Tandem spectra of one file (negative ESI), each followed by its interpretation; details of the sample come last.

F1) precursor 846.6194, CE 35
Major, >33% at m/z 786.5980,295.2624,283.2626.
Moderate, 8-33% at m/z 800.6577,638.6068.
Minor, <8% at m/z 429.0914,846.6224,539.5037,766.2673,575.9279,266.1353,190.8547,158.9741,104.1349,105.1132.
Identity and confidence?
Fragments are those of a phosphatidylcholine. Mass fits PC 18:0_19:1, C45H88NO8P, as [M+HCOO]-. tR 8.8 min.

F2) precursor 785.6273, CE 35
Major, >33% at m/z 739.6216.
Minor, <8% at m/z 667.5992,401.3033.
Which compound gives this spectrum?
Ion formula C49H85O7-; adduct and structure open. tR 8.9 min.

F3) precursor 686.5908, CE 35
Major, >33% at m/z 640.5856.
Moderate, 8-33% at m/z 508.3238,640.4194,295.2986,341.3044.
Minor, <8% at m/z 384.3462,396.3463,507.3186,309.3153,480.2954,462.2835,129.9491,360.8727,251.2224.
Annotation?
Ion formula C40H80NO7-; adduct and structure open. Likely class: Sphingolipids. tR 9.0 min.

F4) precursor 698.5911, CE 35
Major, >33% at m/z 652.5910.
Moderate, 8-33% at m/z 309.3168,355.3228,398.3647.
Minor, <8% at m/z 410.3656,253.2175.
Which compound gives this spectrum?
C41H80NO7-; most likely C40H79NO5 as [M+HCOO]-. No structure assigned. Likely class: Sphingolipids. tR 9.0 min.

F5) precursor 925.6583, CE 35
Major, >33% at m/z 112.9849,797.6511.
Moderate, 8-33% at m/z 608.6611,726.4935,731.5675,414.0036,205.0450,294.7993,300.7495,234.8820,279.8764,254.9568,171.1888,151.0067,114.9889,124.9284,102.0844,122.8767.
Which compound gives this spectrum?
Ion formula C49H95N2NaO10P-; adduct and structure open. Another ion of the same compound would help confirm this. tR 9.0 min.

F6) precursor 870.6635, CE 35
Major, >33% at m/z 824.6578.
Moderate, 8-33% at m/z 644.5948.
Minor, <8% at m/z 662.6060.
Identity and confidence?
Ion formula C49H92NO11-; adduct and structure open. Likely class: Sphingolipids. tR 9.0 min.

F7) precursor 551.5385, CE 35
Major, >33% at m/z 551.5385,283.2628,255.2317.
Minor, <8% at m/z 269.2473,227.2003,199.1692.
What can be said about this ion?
C36H71O3-; most likely C36H72O3 as [M-H]-. No structure assigned. Likely class: Fatty Acyls. tR 9.1 min.

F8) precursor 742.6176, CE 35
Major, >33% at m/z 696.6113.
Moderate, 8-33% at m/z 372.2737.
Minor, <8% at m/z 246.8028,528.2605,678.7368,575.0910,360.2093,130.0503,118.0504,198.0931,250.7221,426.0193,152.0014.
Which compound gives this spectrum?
Ion formula C43H84NO8-; adduct and structure open. tR 9.1 min.

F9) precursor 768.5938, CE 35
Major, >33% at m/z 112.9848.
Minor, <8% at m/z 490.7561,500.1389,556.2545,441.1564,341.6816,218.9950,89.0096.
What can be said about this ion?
Ion formula C42H83NNaO9-; adduct and structure open. Another ion of the same compound would help confirm this. tR 9.3 min.

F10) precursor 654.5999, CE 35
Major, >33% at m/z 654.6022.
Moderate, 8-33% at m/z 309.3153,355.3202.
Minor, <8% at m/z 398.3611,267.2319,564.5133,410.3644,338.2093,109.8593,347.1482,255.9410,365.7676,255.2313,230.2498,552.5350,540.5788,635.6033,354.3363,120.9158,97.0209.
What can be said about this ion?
[M-H]- of Cer 40:0;O4, C40H81NO5. Another ion of the same compound would help confirm this. tR 9.3 min.

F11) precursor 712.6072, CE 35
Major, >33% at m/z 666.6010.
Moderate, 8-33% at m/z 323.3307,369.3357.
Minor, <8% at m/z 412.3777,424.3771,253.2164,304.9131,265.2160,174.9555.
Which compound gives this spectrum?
Ion formula C42H82NO7-; adduct and structure open. Likely class: Sphingolipids. tR 9.3 min.

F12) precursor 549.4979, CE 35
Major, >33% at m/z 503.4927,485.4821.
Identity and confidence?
Precursor ion composition C34H65N2O3-; no structure assigned. tR 9.3 min.

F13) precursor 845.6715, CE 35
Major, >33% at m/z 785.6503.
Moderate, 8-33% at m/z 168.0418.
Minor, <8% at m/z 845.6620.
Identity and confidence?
Level 3: SM 41:1;O2 | C46H93N2O6P | [M+HCOO]-. tR 9.4 min.

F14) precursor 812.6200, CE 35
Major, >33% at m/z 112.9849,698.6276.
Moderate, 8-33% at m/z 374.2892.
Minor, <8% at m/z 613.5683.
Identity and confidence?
Ion formula C44H87NNaO10-; adduct and structure open. Another ion of the same compound would help confirm this. tR 9.4 min.

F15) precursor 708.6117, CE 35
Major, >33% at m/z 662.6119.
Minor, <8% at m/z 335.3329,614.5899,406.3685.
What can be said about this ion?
C43H82NO6-; most likely C42H81NO4 as [M+HCOO]-. No structure assigned. Likely class: Sphingolipids. tR 9.5 min.

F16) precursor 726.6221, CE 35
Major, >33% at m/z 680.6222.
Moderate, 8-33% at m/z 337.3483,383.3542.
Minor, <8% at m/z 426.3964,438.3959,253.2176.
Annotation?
C43H84NO7-; most likely C42H83NO5 as [M+HCOO]-. No structure assigned. Likely class: Sphingolipids. tR 9.6 min.

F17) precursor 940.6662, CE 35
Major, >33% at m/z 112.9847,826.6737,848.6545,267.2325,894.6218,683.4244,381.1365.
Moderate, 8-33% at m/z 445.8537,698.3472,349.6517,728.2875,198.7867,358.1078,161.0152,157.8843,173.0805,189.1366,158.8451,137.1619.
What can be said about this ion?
Ion formula C50H95NNaO13-; adduct and structure open. Another ion of the same compound would help confirm this. tR 9.7 min.

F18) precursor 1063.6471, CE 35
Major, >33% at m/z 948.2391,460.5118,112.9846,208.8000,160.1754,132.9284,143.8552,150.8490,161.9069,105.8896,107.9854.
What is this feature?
No annotation. tR 9.7 min.

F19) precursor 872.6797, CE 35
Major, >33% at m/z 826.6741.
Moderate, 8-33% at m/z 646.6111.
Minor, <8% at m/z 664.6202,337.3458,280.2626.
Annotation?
Ion formula C49H94NO11-; adduct and structure open. tR 9.7 min.

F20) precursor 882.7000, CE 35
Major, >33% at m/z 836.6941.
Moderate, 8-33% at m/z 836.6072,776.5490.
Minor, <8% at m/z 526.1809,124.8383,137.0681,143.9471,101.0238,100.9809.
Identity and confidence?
Ion formula C51H96NO10-; adduct and structure open. tR 9.7 min.

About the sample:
Species: Homo sapiens
Instrument: Obitrap ID-X Tribrid
Sample: decomposition stage: Skeletonised; clinical group: deceased body donor; material: tibial bone; time: 219 days post-mortem; method: HILIC, negative ESI, metabolomics
Study: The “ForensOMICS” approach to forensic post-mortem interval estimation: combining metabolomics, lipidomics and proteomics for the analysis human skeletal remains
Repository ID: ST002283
